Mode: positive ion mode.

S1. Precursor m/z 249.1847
strong (>30%): 189.164 [C14H21+ (loss of C2H4O2)] 231.174 [C16H23O+ (loss of H2O)] 249.185 [precursor]
medium (5-30%): 81.070 [C6H9+] 95.086 [C7H11+] 119.086 [C9H11+] 133.101 [C10H13+] 147.117 [C11H15+] 161.096 [C11H13O+ (loss of C5H12O)] 203.180 [C15H23+ (loss of CH2O2)]
-> Ion formula C16H25O2+; adduct and structure open. Observed at 19.5 min.

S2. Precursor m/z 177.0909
strong (>30%): 119.086 [C9H11+ (loss of C2H2O2)] 147.081 [C10H11O+ (loss of CH2O)] 149.060 [C9H9O2+ (loss of C2H4)] 177.091 [precursor]
medium (5-30%): 91.054 [C7H7+ (loss of C4H6O2)] 129.070 [C10H9+ (loss of CH4O2)]
weak (<5%): 121.101 [C9H13+ (loss of C2O2)]
-> Ion formula C11H13O2+; adduct and structure open. Likely class: Benzodioxoles. Observed at 19.6 min.

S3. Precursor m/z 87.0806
strong (>30%): 55.055 [C4H7+ (loss of CH4O)] 87.081 [precursor]
medium (5-30%): 69.070 [C5H9+ (loss of H2O)]
weak (<5%): 53.039 [C4H5+ (loss of CH6O)] 59.049 [C3H7O+ (loss of C2H4)]
-> Ion C5H11O+, likely [M+H]+ of C5H10O; structure open. Likely class: Organooxygen compounds. Observed at 19.7 min.
Structure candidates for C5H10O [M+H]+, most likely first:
Pentanal, CCCCC=O 0.06
2-Pentanone, CCCC(C)=O 0.05
Isovaleraldehyde, CC(C)CC=O 0.05
none of these 0.84

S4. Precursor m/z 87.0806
strong (>30%): 55.055 [C4H7+ (loss of CH4O)] 87.081 [precursor]
medium (5-30%): 69.070 [C5H9+ (loss of H2O)]
weak (<5%): 53.039 [C4H5+ (loss of CH6O)]
-> Ion C5H11O+, likely [M+H]+ of C5H10O; structure open. Likely class: Organooxygen compounds. Observed at 19.9 min.
Structure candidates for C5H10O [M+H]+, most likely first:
Pentanal, CCCCC=O 0.06
2-Pentanone, CCCC(C)=O 0.05
Isovaleraldehyde, CC(C)CC=O 0.05
none of these 0.84

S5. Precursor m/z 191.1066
strong (>30%): 131.086 [C10H11+ (loss of C2H4O2)]
medium (5-30%): 91.054 [C7H7+] 95.086 [C7H11+ (loss of C5H4O2)] 107.086 [C8H11+ (loss of C4H4O2)] 121.101 [C9H13+ (loss of C3H2O2)] 135.117 [C10H15+ (loss of C2O2)] 145.101 [C11H13+ (loss of CH2O2)] 191.107 [precursor]
weak (<5%): 149.133
-> Ion formula C12H15O2+; adduct and structure open. Observed at 19.9 min.

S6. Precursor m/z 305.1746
strong (>30%): 55.055 [C4H7+] 69.070 [C5H9+] 81.070 [C6H9+] 95.086 [C7H11+] 97.101 [C7H13+] 109.101 [C8H13+] 125.060 [C7H9O2+] 153.055 [C8H9O3+] 155.071 [C8H11O3+] 209.117 [C12H17O3+ (loss of C6H8O)]
-> Ion formula C18H25O4+; adduct and structure open. Observed at 20.2 min.

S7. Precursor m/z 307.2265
strong (>30%): 165.128 [C11H17O+] 307.227 [precursor]
medium (5-30%): 71.086 [C5H11+] 81.070 [C6H9+] 95.086 [C7H11+] 99.081 [C6H11O+] 109.065 [C7H9O+] 191.143 [C13H19O+] 251.164 [C15H23O3+ (loss of C4H8)] 289.216 [C19H29O2+ (loss of H2O)]
-> Ion formula C19H31O3+; adduct and structure open. Observed at 20.3 min.
Structure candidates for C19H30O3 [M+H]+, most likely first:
9-(3-methyl-5-pentylfuran-2-yl)non-8-enoic acid, CCCCCc1cc(C)c(C=CCCCCCCC(=O)O)o1 0.17
none of these 0.83

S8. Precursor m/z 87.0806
strong (>30%): 55.055 [C4H7+ (loss of CH4O)] 87.081 [precursor]
medium (5-30%): 69.070 [C5H9+ (loss of H2O)]
-> Ion C5H11O+, likely [M+H]+ of C5H10O; structure open. Likely class: Organooxygen compounds. Observed at 20.3 min.
Structure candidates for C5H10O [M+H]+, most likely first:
Pentanal, CCCCC=O 0.06
2-Pentanone, CCCC(C)=O 0.05
Isovaleraldehyde, CC(C)CC=O 0.05
none of these 0.84

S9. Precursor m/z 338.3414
strong (>30%): 57.070 [C4H9+] 69.070 [C5H9+] 71.086 [C5H11+] 81.070 [C6H9+] 83.086 [C6H11+] 95.086 [C7H11+] 97.101 [C7H13+] 111.117 [C8H15+] 114.092 [C6H12NO+] 338.342 [precursor]
-> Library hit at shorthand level: FA 22:1 amide | C22H43NO | [M+H]+. Class: fatty acid amide. Observed at 20.4 min.

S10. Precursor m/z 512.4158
strong (>30%): 89.060 [C4H9O2+] 133.086 [C6H13O3+]
medium (5-30%): 177.112 [C8H17O4+]
weak (<5%): 71.086 [C5H11+]
-> Ion C26H58NO8+, likely [M+NH4]+ of C26H54O8; structure open. Likely class: Organooxygen compounds. Observed at 20.4 min.
Structure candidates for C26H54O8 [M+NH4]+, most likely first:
Dodecylheptaglycol, CCCCCCCCCCCCOCCOCCOCCOCCOCCOCCOCCO 0.32
CCCCCCCCCCC(C)OCCOCCOCCOCCOCCOCCOCCO (in silico) 0.04
none of these 0.64

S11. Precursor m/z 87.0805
strong (>30%): 55.055 [C4H7+ (loss of CH4O)] 87.081 [precursor]
medium (5-30%): 69.070 [C5H9+ (loss of H2O)]
weak (<5%): 53.039 [C4H5+ (loss of CH6O)]
-> Ion C5H11O+, likely [M+H]+ of C5H10O; structure open. Likely class: Organooxygen compounds. Observed at 20.5 min.
Structure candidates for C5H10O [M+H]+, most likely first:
Pentanal, CCCCC=O 0.06
2-Pentanone, CCCC(C)=O 0.05
Isovaleraldehyde, CC(C)CC=O 0.05
none of these 0.84

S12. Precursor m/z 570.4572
strong (>30%): 89.060 [C4H9O2+] 133.086 [C6H13O3+]
medium (5-30%): 177.112 [C8H17O4+]
weak (<5%): 57.070 [C4H9+] 71.086 [C5H11+]
-> Ion C29H64NO9+, likely [M+NH4]+ of C29H60O9; structure open. Likely class: Organooxygen compounds. Observed at 21.0 min.
Structure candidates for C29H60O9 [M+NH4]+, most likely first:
CCCCCCCCCCCC(C)OCCOCCOCCOCCOCCOCCOCCOCCO 0.26
CCCCCCCCCCCCCOCCOCCOCCOCCOCCOCCOCCOCCO 0.14
CCCCCCCCCCC(CC)OCCOCCOCCOCCOCCOCCOCCOCCO (in silico) 0.04
CCCCCCC(CCCCCC)OCCOCCOCCOCCOCCOCCOCCOCCO (in silico) 0.03
none of these 0.53

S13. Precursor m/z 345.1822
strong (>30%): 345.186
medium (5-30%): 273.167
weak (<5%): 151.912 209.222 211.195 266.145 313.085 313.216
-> Not annotated. Observed at 21.1 min.

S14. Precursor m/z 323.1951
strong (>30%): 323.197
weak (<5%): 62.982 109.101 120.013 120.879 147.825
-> Unknown. Observed at 21.2 min.

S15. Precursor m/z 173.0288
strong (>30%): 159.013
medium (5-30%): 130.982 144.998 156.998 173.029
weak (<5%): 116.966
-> Unknown. Observed at 21.3 min.

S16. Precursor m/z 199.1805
strong (>30%): 74.097 [C4H12N+] 199.181 [precursor]
medium (5-30%): 100.076 [C5H10NO+ (loss of C6H13N)]
-> Ion C11H23N2O+, likely [M+H]+ of C11H22N2O; structure open. Likely class: Organic carbonic acids and derivatives. Observed at 21.6 min.
Structure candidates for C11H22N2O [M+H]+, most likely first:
3-cyclohexyl-1,1-diethylurea, CCN(CC)C(=O)NC1CCCCC1 0.20
none of these 0.80

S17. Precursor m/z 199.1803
strong (>30%): 74.097 [C4H12N+] 100.076 [C5H10NO+ (loss of C6H13N)] 199.181 [precursor]
-> Ion C11H23N2O+, likely [M+H]+ of C11H22N2O; structure open. Likely class: Organic carbonic acids and derivatives. Observed at 21.8 min.
Structure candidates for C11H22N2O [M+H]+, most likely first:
3-cyclohexyl-1,1-diethylurea, CCN(CC)C(=O)NC1CCCCC1 0.20
none of these 0.80

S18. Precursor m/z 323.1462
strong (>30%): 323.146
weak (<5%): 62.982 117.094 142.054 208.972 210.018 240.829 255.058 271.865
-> Unknown. Observed at 21.9 min.

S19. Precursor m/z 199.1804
strong (>30%): 74.097 [C4H12N+] 100.076 [C5H10NO+ (loss of C6H13N)] 199.181 [precursor]
-> Ion C11H23N2O+, likely [M+H]+ of C11H22N2O; structure open. Likely class: Organic carbonic acids and derivatives. Observed at 22.0 min.
Structure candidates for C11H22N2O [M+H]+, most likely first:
3-cyclohexyl-1,1-diethylurea, CCN(CC)C(=O)NC1CCCCC1 0.20
none of these 0.80

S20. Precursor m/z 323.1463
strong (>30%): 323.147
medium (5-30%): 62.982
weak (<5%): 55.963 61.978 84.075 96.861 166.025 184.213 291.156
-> Unassigned. Observed at 22.5 min.

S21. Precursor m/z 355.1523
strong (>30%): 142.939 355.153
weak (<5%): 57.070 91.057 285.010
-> No confident match or formula. Observed at 22.7 min.

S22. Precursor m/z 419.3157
strong (>30%): 57.070 [C4H9+] 71.086 [C5H11+] 85.101 [C6H13+] 89.060 149.024 [C8H5O3+]
medium (5-30%): 65.936 133.086 145.018 240.026 351.101
-> Ion C26H43O4+, likely [M+H]+ of C26H42O4; structure open. Likely class: Benzene and substituted derivatives. Observed at 22.8 min.
Structure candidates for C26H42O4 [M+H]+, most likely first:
Diisononyl phthalate, CC(C)CCCCCCOC(=O)c1ccccc1C(=O)OCCCCCCC(C)C 0.30
Maxacalcitol, C=C1C(=CC=C2CCCC3(C)C2CCC3C(C)OCCC(C)(C)O)CC(O)CC1O 0.23
Bis(3,5,5-trimethylhexyl) phthalate, CC(CCOC(=O)c1ccccc1C(=O)OCCC(C)CC(C)(C)C)CC(C)(C)C 0.09
Dinonyl phthalate, CCCCCCCCCOC(=O)c1ccccc1C(=O)OCCCCCCCCC 0.07
CC(C)CCCCCCCOC(=O)c1ccccc1C(=O)OCCCCCC(C)C 0.04
none of these 0.27

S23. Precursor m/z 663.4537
strong (>30%): 439.204 [C26H32O4P+] 495.266 [C30H40O4P+]
medium (5-30%): 383.141 [C22H24O4P+] 551.329 [C34H48O4P+]
-> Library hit: Tris(2,4-di-tert-butylphenyl)phosphate; C42H63O4P; [M+H]+; CC(C)(C)c1ccc(OP(=O)(Oc2ccc(C(C)(C)C)cc2C(C)(C)C)Oc2ccc(C(C)(C)C)cc2C(C)(C)C)c(C(C)(C)C)c1. Class: Organic acids and derivatives / Organic phosphoric acids and derivatives. Observed at 23.1 min.

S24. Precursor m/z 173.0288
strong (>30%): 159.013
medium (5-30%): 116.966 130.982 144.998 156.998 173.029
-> No annotation. Observed at 23.1 min.

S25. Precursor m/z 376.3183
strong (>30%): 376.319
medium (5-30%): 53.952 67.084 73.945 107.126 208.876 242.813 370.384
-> No confident match or formula. Observed at 23.1 min.

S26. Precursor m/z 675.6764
strong (>30%): 57.070 [C4H9+] 69.070 [C5H9+] 81.070 [C6H9+] 83.086 [C6H11+] 95.086 [C7H11+] 97.101 [C7H13+] 111.117 [C8H15+] 303.305 [C22H39+] 321.315 [C22H41O+] 338.342 [C22H44NO+]
-> Ion formula C44H87N2O2+; adduct and structure open. Likely class: Fatty Acyls. Observed at 23.6 min.

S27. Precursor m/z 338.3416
strong (>30%): 57.070 [C4H9+] 69.070 [C5H9+] 71.086 [C5H11+] 81.070 [C6H9+] 83.086 [C6H11+] 95.086 [C7H11+] 97.101 [C7H13+] 111.117 [C8H15+] 135.117 [C10H15+] 338.342 [precursor]
-> Ion formula C22H44NO+; adduct and structure open. Likely class: Fatty Acyls. May be an in-source fragment. Observed at 23.7 min.

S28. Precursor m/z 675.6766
strong (>30%): 57.070 [C4H9+] 69.070 [C5H9+] 81.070 [C6H9+] 83.086 [C6H11+] 95.086 [C7H11+] 97.101 [C7H13+] 111.117 [C8H15+] 303.305 [C22H39+] 321.315 [C22H41O+] 338.342 [C22H44NO+]
-> Ion formula C44H87N2O2+; adduct and structure open. Likely class: Fatty Acyls. Observed at 23.8 min.

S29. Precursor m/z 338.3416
strong (>30%): 57.070 [C4H9+] 69.070 [C5H9+] 71.086 [C5H11+] 81.070 [C6H9+] 83.086 [C6H11+] 95.086 [C7H11+] 97.101 [C7H13+] 111.117 [C8H15+] 135.117 [C10H15+] 338.342 [precursor]
-> Ion formula C22H44NO+; adduct and structure open. Likely class: Fatty Acyls. May be an in-source fragment. Observed at 23.9 min.

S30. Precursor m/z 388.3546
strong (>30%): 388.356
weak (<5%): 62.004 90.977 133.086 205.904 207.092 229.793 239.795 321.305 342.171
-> Not annotated. Observed at 24.0 min.

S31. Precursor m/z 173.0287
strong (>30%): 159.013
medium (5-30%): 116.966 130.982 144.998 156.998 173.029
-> No annotation. Observed at 24.6 min.

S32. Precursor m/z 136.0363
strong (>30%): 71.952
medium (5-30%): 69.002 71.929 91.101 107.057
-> Unknown. Observed at 24.7 min.

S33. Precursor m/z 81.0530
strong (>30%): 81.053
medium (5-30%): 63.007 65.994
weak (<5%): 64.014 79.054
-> Unknown. Observed at 24.8 min.

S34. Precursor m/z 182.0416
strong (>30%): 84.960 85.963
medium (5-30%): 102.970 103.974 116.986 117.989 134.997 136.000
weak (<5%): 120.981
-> No annotation. Observed at 24.9 min.

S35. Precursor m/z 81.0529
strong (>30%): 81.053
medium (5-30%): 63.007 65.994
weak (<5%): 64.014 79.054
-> Unknown. Observed at 25.4 min.

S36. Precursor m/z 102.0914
strong (>30%): 102.091 [precursor]
medium (5-30%): 58.065 [C3H8N+ (loss of C2H4O)] 74.060 [C3H8NO+ (loss of C2H4)] 74.097 [C4H12N+ (loss of CO)]
weak (<5%): 56.050 [C3H6N+ (loss of C2H6O)] 57.070 [C4H9+ (loss of CH3NO)] 72.081 [C4H10N+ (loss of CH2O)] 74.024 84.044 84.081 [C5H10N+ (loss of H2O)]
-> Ion formula C5H12NO+; adduct and structure open. Observed at 25.6 min.

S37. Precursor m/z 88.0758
strong (>30%): 88.076 [precursor]
medium (5-30%): 60.081 [C3H10N+ (loss of CO)] 70.065 [C4H8N+ (loss of H2O)]
weak (<5%): 56.050 [C3H6N+ (loss of CH4O)] 58.065 [C3H8N+ (loss of CH2O)] 72.998
-> Ion C4H10NO+, likely [M+H]+ of C4H9NO; structure open. Observed at 25.7 min.
Structure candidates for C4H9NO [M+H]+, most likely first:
2-methylazetidin-2-ol, CC1(O)CCN1 0.04
3-aminobut-3-en-2-ol, C=C(N)C(C)O 0.04
1-imino-2-methylpropan-2-ol, CC(C)(O)C=N 0.03
none of these 0.89

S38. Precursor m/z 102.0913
strong (>30%): 102.092 [precursor]
medium (5-30%): 58.065 [C3H8N+ (loss of C2H4O)] 74.060 [C3H8NO+ (loss of C2H4)] 74.097 [C4H12N+ (loss of CO)]
weak (<5%): 56.050 [C3H6N+ (loss of C2H6O)] 57.070 [C4H9+ (loss of CH3NO)] 60.045 [C2H6NO+ (loss of C3H6)] 72.081 [C4H10N+ (loss of CH2O)] 74.024 84.081 [C5H10N+ (loss of H2O)]
-> Ion formula C5H12NO+; adduct and structure open. Observed at 25.7 min.

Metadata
Mass spectrometer: Q Exactive HF
Study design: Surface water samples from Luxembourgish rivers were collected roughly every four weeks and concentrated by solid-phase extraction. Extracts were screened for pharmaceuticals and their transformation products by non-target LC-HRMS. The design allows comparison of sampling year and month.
Method: LC-HRMS Q Exactive HF, positive mode
Material: river surface water
Extract: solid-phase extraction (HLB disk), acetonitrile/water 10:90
Setting: river, Luxembourg monitoring
Study: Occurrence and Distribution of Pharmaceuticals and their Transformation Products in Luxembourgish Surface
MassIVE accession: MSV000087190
